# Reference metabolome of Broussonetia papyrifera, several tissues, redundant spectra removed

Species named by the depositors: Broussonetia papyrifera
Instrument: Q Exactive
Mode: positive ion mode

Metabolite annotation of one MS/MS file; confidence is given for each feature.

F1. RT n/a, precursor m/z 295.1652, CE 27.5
tall (> 50 %): 136.0758 [C8H10NO+]. medium (15–50 %): 91.0548 [C7H7+]. short (≤ 15 %): 119.0495 [C8H7O+] / 295.1656 [C15H23N2O4+ precursor] / 86.0971 [C5H12N+].
-> [M+H]+ of C15H22N2O4: H-Tyr-Leu-OH, CC(C)CC(NC(=O)C(N)Cc1ccc(O)cc1)C(=O)O, or an isomer much like it. Confidence 0.94.
Chance of each structure for C15H22N2O4 [M+H]+: H-Tyr-Leu-OH, CC(C)CC(NC(=O)C(N)Cc1ccc(O)cc1)C(=O)O, p=0.40; H-Tyr-Ile-OH, CCC(C)C(NC(=O)C(N)Cc1ccc(O)cc1)C(=O)O, p=0.09; none of these, p=0.51

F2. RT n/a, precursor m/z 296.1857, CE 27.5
tall (> 50 %): 296.1858 [C16H26NO4+ precursor] / 148.0758 [C9H10NO+]. medium (15–50 %): 260.1648 [C16H22NO2+ loss of 2 H2O] / 80.0502 [C5H6N+]. short (≤ 15 %): 136.0758 [C8H10NO+] / 87.0447 [C4H7O2+] / 166.0863 [C9H12NO2+] / 278.1755 [C16H24NO3+ loss of H2O] / 55.0552 [C4H7+] / 242.1542 [C16H20NO+ loss of 3 H2O].
-> The ion is C16H26NO4+. Confidence 1.00.

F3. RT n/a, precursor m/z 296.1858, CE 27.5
tall (> 50 %): 109.1016 [C8H13+]. medium (15–50 %): 296.1858 [C16H26NO4+ precursor] / 127.1120 [C8H15O+]. short (≤ 15 %): 67.0551 [C5H7+] / 69.0707 [C5H9+] / 81.0706 [C6H9+] / 71.0499 [C4H7O+] / 142.0865 [C7H12NO2+].
-> The ion is C16H26NO4+. Confidence 1.00.

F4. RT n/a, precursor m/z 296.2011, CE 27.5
tall (> 50 %): 296.2011 [C20H26NO+ precursor] / 121.0651 [C8H9O+] / 176.1435 [C12H18N+]. medium (15–50 %): 93.0705 [C7H9+]. short (≤ 15 %): 103.0547 [C8H7+] / 91.0549 [C7H7+].
-> The ion is C20H26NO+. Confidence 0.99.

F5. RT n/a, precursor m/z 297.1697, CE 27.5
tall (> 50 %): 297.1694 [C16H25O5+ precursor] / 81.0706 [C6H9+] / 67.0551 [C5H7+] / 81.0342 [C5H5O+] / 93.0705 [C7H9+] / 95.0861 [C7H11+] / 107.0496 [C7H7O+] / 79.0550 [C6H7+] / 241.1434 [C13H21O4+ loss of C3H4O]. medium (15–50 %): 159.1170 [C12H15+] / 135.1170 [C10H15+] / 187.1120 [C13H15O+] / 279.1593 [C16H23O4+ loss of H2O] / 123.0806 [C8H11O+] / 177.1276 [C12H17O+] / 53.0395 [C4H5+] / 95.0497 [C6H7O+] / 117.0702 [C9H9+] / 91.0548 [C7H7+] / 57.0344 [C3H5O+] / 149.1327 [C11H17+] / 145.0650 [C10H9O+].
-> The ion is C16H25O5+. Confidence 0.94.

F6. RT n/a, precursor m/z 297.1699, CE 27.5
tall (> 50 %): 297.1700 [C16H25O5+ precursor] / 81.0706 [C6H9+] / 67.0551 [C5H7+] / 81.0342 [C5H5O+] / 93.0705 [C7H9+] / 95.0861 [C7H11+]. medium (15–50 %): 79.0549 [C6H7+] / 107.0496 [C7H7O+] / 279.1592 [C16H23O4+ loss of H2O] / 159.1169 [C12H15+] / 241.1435 [C13H21O4+ loss of C3H4O] / 187.1119 [C13H15O+] / 135.1170 [C10H15+] / 123.0807 [C8H11O+] / 53.0395 [C4H5+] / 91.0548 [C7H7+] / 57.0344 [C3H5O+] / 177.1276 [C12H17O+] / 223.1328 [C13H19O3+ loss of C3H6O2] / 95.0498 [C6H7O+] / 145.0649 [C10H9O+] / 117.0702 [C9H9+].
-> The ion is C16H25O5+. Confidence 0.98.

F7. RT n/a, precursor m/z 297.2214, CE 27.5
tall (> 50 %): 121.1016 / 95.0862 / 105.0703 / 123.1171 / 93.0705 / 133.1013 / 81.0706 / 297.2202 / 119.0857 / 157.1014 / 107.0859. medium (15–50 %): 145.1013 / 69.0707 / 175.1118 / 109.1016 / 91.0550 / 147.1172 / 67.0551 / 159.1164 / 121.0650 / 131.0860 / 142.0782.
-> Unassigned.

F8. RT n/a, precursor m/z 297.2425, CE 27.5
tall (> 50 %): 279.2321 [C18H31O2+ loss of H2O] / 81.0706 [C6H9+] / 67.0551 [C5H7+] / 95.0862 [C7H11+] / 55.0551 [C4H7+] / 97.1018 [C7H13+]. medium (15–50 %): 69.0707 [C5H9+] / 109.1016 [C8H13+] / 107.0861 [C8H11+] / 83.0862 [C6H11+] / 79.0550 [C6H7+] / 125.0963 [C8H13O+] / 261.2218 [C18H29O+ loss of 2 H2O] / 93.0705 [C7H9+] / 135.1170 [C10H15+] / 189.1123 / 123.1172 [C9H15+] / 137.1322 [C10H17+]. short (≤ 15 %): 297.2437 [C18H33O3+ precursor] / 183.1381 [C11H19O2+] / 243.2112 [C18H27+ loss of 3 H2O] / 121.1015 [C9H13+].
-> The ion is C18H33O3+. Confidence 1.00.

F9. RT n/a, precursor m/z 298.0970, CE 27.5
tall (> 50 %): 136.0620 [C5H6N5+ protonated adenine]. short (≤ 15 %): 298.0969 [C11H16N5O3S+ precursor].
-> C11H15N5O3S, seen as [M+H]+. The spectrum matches 5'-methylthioadenosine, CSCC1OC(n2cnc3c(N)ncnc32)C(O)C1O (MSI level 2).

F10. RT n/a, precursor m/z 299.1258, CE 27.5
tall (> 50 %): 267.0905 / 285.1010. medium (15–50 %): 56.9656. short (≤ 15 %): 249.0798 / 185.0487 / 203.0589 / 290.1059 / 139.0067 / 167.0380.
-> No annotation.

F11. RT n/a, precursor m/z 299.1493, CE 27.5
tall (> 50 %): 299.1490 [C15H23O6+ precursor] / 133.1014 [C10H13+]. medium (15–50 %): 99.0082 [C4H3O3+] / 161.0963 [C11H13O+] / 225.1124 [C12H17O4+ loss of C3H6O2] / 91.0549 [C7H7+] / 105.0704 [C8H9+] / 81.0706 [C6H9+] / 55.0551 [C4H7+] / 93.0705 [C7H9+] / 57.0344 [C3H5O+] / 179.1069 [C11H15O2+] / 189.0911 [C12H13O2+] / 83.0863 [C6H11+] / 67.0551 [C5H7+] / 151.1119 [C10H15O+] / 109.0288 [C6H5O2+] / 119.0859 [C9H11+] / 79.0549 [C6H7+]. short (≤ 15 %): 121.0651 [C8H9O+] / 207.1019 [C12H15O3+ loss of C3H8O3] / 107.0860 [C8H11+].
-> Ion C15H23O6+, likely [M+H]+ of C15H22O6; structure open. Confidence 0.80.

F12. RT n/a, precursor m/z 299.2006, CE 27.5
tall (> 50 %): 159.0806 [C11H11O+]. medium (15–50 %): 131.0858 [C10H11+] / 299.2010 [C20H27O2+ precursor] / 91.0549 [C7H7+] / 281.1905 [C20H25O+ loss of H2O]. short (≤ 15 %): 119.0859 [C9H11+] / 105.0704 [C8H9+] / 81.0706 [C6H9+] / 129.0701 [C10H9+] / 95.0861 [C7H11+] / 121.1014 [C9H13+] / 107.0861 [C8H11+] / 93.0705 [C7H9+] / 116.0624 / 119.0495 [C8H7O+] / 149.0963 [C10H13O+] / 79.0550 [C6H7+] / 145.1011 [C11H13+] / 157.1016 [C12H13+] / 55.0552 [C4H7+].
-> The ion is C20H27O2+. Confidence 1.00.

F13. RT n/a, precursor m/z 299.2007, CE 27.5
tall (> 50 %): 299.2008 [C20H27O2+ precursor]. medium (15–50 %): 95.0497 [C6H7O+] / 119.0860 [C9H11+] / 145.1013 [C11H13+] / 107.0861 [C8H11+] / 105.0704 [C8H9+] / 109.0654 [C7H9O+] / 135.0806 [C9H11O+] / 281.1909 [C20H25O+ loss of H2O] / 93.0705 [C7H9+] / 157.1014 [C12H13+] / 91.0548 [C7H7+]. short (≤ 15 %): 143.0857 [C11H11+] / 133.1014 [C10H13+] / 95.0862 [C7H11+] / 131.0858 [C10H11+] / 197.1328 [C15H17+] / 81.0706 [C6H9+] / 79.0549 [C6H7+] / 67.0552 [C5H7+] / 121.1015 [C9H13+] / 171.1172 [C13H15+].
-> The ion is C20H27O2+. Confidence 1.00.

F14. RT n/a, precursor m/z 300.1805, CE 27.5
tall (> 50 %): 210.1490 [C12H20NO2+ loss of C3H6O3] / 211.1330 [C12H19O3+ loss of C3H7NO2] / 254.1753 [C14H24NO3+ loss of CH2O2] / 193.1226 [C12H17O2+] / 228.1595 [C12H22NO3+ loss of C3H4O2]. medium (15–50 %): 300.1805 [C15H26NO5+ precursor] / 90.0556 [C3H8NO2+] / 81.0343 [C5H5O+] / 256.1543 [C13H22NO4+ loss of C2H4O] / 70.0659 [C4H8N+] / 79.0550 [C6H7+] / 81.0705 [C6H9+] / 93.0705 [C7H9+] / 91.0549 [C7H7+] / 67.0551 [C5H7+] / 83.0862 [C6H11+]. short (≤ 15 %): 236.1654 [C14H22NO2+ loss of CH2O2 + H2O] / 55.0552 [C4H7+] / 95.0498 [C6H7O+] / 238.1438 [C13H20NO3+ loss of C2H6O2] / 83.0499 [C5H7O+] / 175.1116 [C12H15O+].
-> The ion is C15H26NO5+. Confidence 0.99.

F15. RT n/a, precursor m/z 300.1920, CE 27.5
tall (> 50 %): 116.0710 [C5H10NO2+] / 86.0971 [C5H12N+]. medium (15–50 %): 70.0660 [C4H8N+] / 157.1338 [C8H17N2O+] / 74.0972 [C4H12N+] / 110.0605 [C6H8NO+] / 138.0550 [C7H8NO2+]. short (≤ 15 %): 185.1285 [C9H17N2O2+] / 72.0816 [C4H10N+] / 147.0443 [C9H7O2+].
-> Ion C14H26N3O4+, likely [M+H]+ of C14H25N3O4; structure open. Confidence 0.95.
Chance of each structure for C14H25N3O4 [M+H]+: Ala-Ile-Pro, CCC(C)C(NC(=O)C(C)N)C(=O)N1CCCC1C(=O)O, p=0.11; Ala-Leu-Pro, CC(C)CC(NC(=O)C(C)N)C(=O)N1CCCC1C(=O)O, p=0.09; none of these, p=0.80

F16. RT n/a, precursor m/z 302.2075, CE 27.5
tall (> 50 %): 72.0816 [C4H10N+] / 143.1180 [C7H15N2O+]. medium (15–50 %): 171.1130 [C8H15N2O2+] / 86.0971 [C5H12N+]. short (≤ 15 %): 132.1021 [C6H14NO2+] / 157.1337 [C8H17N2O+] / 91.0548 [C7H7+] / 55.0551 [C4H7+] / 185.1290 [C9H17N2O2+].
-> Ion C14H28N3O4+, likely [M+H]+ of C14H27N3O4; structure open. Confidence 0.99.
Chance of each structure for C14H27N3O4 [M+H]+: Ala-Val-Ile, CCC(C)C(NC(=O)C(NC(=O)C(C)N)C(C)C)C(=O)O, p=0.18; Ala-Val-Leu, CC(C)CC(NC(=O)C(NC(=O)C(C)N)C(C)C)C(=O)O, p=0.12; none of these, p=0.70

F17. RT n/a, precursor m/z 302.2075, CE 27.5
tall (> 50 %): 86.0971 [C5H12N+] / 143.1180 [C7H15N2O+]. medium (15–50 %): 171.1129 [C8H15N2O2+]. short (≤ 15 %): 132.1021 [C6H14NO2+].
-> Ion C14H28N3O4+, likely [M+H]+ of C14H27N3O4; structure open. Confidence 0.98.
Chance of each structure for C14H27N3O4 [M+H]+: Gly-Ile-Ile, CCC(C)C(NC(=O)C(NC(=O)CN)C(C)CC)C(=O)O, p=0.17; Gly-Leu-Ile, CCC(C)C(NC(=O)C(CC(C)C)NC(=O)CN)C(=O)O, p=0.05; Gly-Ile-Leu, CCC(C)C(NC(=O)CN)C(=O)NC(CC(C)C)C(=O)O, p=0.04; none of these, p=0.74

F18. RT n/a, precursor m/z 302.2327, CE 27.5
tall (> 50 %): 173.1172 [C9H17O3+] / 67.0551 [C5H7+] / 235.1692 [C15H23O2+ loss of CH9NO2] / 287.0505 / 109.1016 [C8H13+] / 81.0706 [C6H9+] / 95.0860 [C7H11+] / 93.0704 [C7H9+] / 55.0551 [C4H7+] / 79.0549 [C6H7+] / 107.0858 [C8H11+]. medium (15–50 %): 91.0551 [C7H7+] / 119.0858 [C9H11+] / 88.0765 / 133.1008 [C10H13+] / 69.0706 [C5H9+] / 97.0652 [C6H9O+] / 121.1011 [C9H13+] / 56.9655 / 125.0962 [C8H13O+] / 105.0701 [C8H9+] / 187.1328 [C10H19O3+].
-> The ion is C16H32NO4+. Confidence 1.00.

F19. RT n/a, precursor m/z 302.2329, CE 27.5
tall (> 50 %): 67.0551 [C5H7+] / 173.1177 [C9H17O3+] / 235.1696 [C15H23O2+ loss of CH9NO2] / 81.0706 [C6H9+] / 95.0861 [C7H11+] / 109.1015 [C8H13+] / 287.0503. medium (15–50 %): 93.0703 [C7H9+] / 55.0551 [C4H7+] / 88.0763 / 79.0550 [C6H7+] / 119.0857 [C9H11+] / 107.0860 [C8H11+] / 69.0708 [C5H9+] / 91.0548 [C7H7+] / 105.0702 [C8H9+] / 187.1333 [C10H19O3+] / 83.0861 [C6H11+] / 125.0962 [C8H13O+] / 121.1015 [C9H13+] / 203.1277 [C10H19O4+ loss of C6H13N] / 97.1016 [C7H13+].
-> The ion is C16H32NO4+. Confidence 1.00.

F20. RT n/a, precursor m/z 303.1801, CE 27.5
tall (> 50 %): 81.0706 [C6H9+] / 147.1169 [C11H15+] / 285.1695 / 267.1593 [C15H23O4+ loss of 2 H2O] / 165.1275 [C11H17O+]. medium (15–50 %): 105.0703 [C8H9+] / 123.1171 [C9H15+] / 67.0551 [C5H7+] / 119.0858 [C9H11+] / 121.1014 [C9H13+] / 95.0861 [C7H11+] / 91.0548 [C7H7+] / 79.0550 [C6H7+] / 69.0707 [C5H9+] / 93.0705 [C7H9+] / 107.0860 [C8H11+] / 97.0654 [C6H9O+]. short (≤ 15 %): 229.1438 [C12H21O4+ loss of C3H6O2] / 55.0551 [C4H7+] / 57.0343 [C3H5O+] / 83.0863 [C6H11+] / 56.9656.
-> Ion C15H27O6+, likely [M+H]+ of C15H26O6; structure open. Confidence 0.93.

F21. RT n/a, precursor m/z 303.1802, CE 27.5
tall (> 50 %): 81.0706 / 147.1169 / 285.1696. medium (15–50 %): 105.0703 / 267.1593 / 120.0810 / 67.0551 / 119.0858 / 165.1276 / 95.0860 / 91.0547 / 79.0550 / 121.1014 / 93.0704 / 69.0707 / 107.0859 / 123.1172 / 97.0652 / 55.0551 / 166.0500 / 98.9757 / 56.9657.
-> Not annotated.

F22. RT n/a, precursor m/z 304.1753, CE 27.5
tall (> 50 %): 211.1331 [C12H19O3+ loss of C2H7NO3] / 76.0401 [C2H6NO2+]. medium (15–50 %): 193.1224 [C12H17O2+] / 81.0341 [C5H5O+] / 196.1337 [C11H18NO2+] / 120.0811 [C8H10N+]. short (≤ 15 %): 95.0498 [C6H7O+] / 67.0550 [C5H7+] / 91.0546 [C7H7+] / 81.0706 [C6H9+] / 242.1397 [C12H20NO4+ loss of C2H6O2] / 83.0864 [C6H11+] / 55.0551 [C4H7+] / 119.0857 [C9H11+] / 214.1441 [C11H20NO3+ loss of C3H6O3] / 79.0550 [C6H7+] / 83.0498 [C5H7O+] / 56.0503 [C3H6N+] / 105.0703 [C8H9+] / 175.1118 [C12H15O+] / 95.0862 [C7H11+] / 98.9760.
-> Ion C14H26NO6+, likely [M+H]+ of C14H25NO6; structure open. Confidence 0.96.

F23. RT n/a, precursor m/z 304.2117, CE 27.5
tall (> 50 %): 286.2014 [C15H28NO4+ loss of H2O] / 242.1752 [C13H24NO3+ loss of C2H6O2]. medium (15–50 %): 62.0609 [C2H8NO+] / 210.1490 [C12H20NO2+ loss of C3H10O3]. short (≤ 15 %): 225.1490 [C13H21O3+ loss of C2H9NO2] / 72.0452 [C3H6NO+] / 136.0757 [C8H10NO+] / 81.0706 [C6H9+] / 193.1223 [C12H17O2+] / 130.0865 [C6H12NO2+] / 260.1861 [C13H26NO4+ loss of C2H4O] / 100.0763 [C5H10NO+] / 70.0660 [C4H8N+] / 93.0704 [C7H9+] / 79.0549 [C6H7+] / 95.0860 [C7H11+] / 67.0550 [C5H7+] / 98.0607 [C5H8NO+] / 164.0705 [C9H10NO2+] / 81.0343 [C5H5O+] / 91.0548 [C7H7+] / 258.2064 [C14H28NO3+ loss of CH2O2].
-> Ion C15H30NO5+, likely [M+H]+ of C15H29NO5; structure open. Confidence 0.88.

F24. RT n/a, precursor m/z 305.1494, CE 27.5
tall (> 50 %): 136.0758 [C8H10NO+] / 164.0707 [C9H10NO2+]. medium (15–50 %): 182.0813 [C9H12NO3+] / 152.0707 [C8H10NO2+]. short (≤ 15 %): 124.0760 [C7H10NO+] / 287.1392 [C16H19N2O3+ loss of H2O] / 170.0814 [C8H12NO3+] / 287.2050 / 91.0547 [C7H7+].
-> The ion is C16H21N2O4+. Class: Pyridines and derivatives. Confidence 1.00.

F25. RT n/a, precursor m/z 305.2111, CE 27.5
tall (> 50 %): 95.0497 [C6H7O+] / 67.0551 [C5H7+]. medium (15–50 %): 273.1852 [C18H25O2+ loss of CH4O] / 81.0706 [C6H9+] / 93.0705 [C7H9+]. short (≤ 15 %): 91.0548 [C7H7+] / 79.0549 [C6H7+] / 105.0704 [C8H9+] / 305.2115 [C19H29O3+ precursor] / 131.0858 [C10H11+] / 55.0552 [C4H7+] / 109.0653 [C7H9O+] / 95.0860 [C7H11+] / 145.1014 [C11H13+] / 107.0495 [C7H7O+] / 107.0859 [C8H11+] / 143.0856 [C11H11+] / 97.0652 [C6H9O+] / 121.0653 [C8H9O+] / 69.0707 [C5H9+] / 135.1171 [C10H15+] / 147.0808 [C10H11O+].
-> The ion is C19H29O3+. Confidence 1.00.
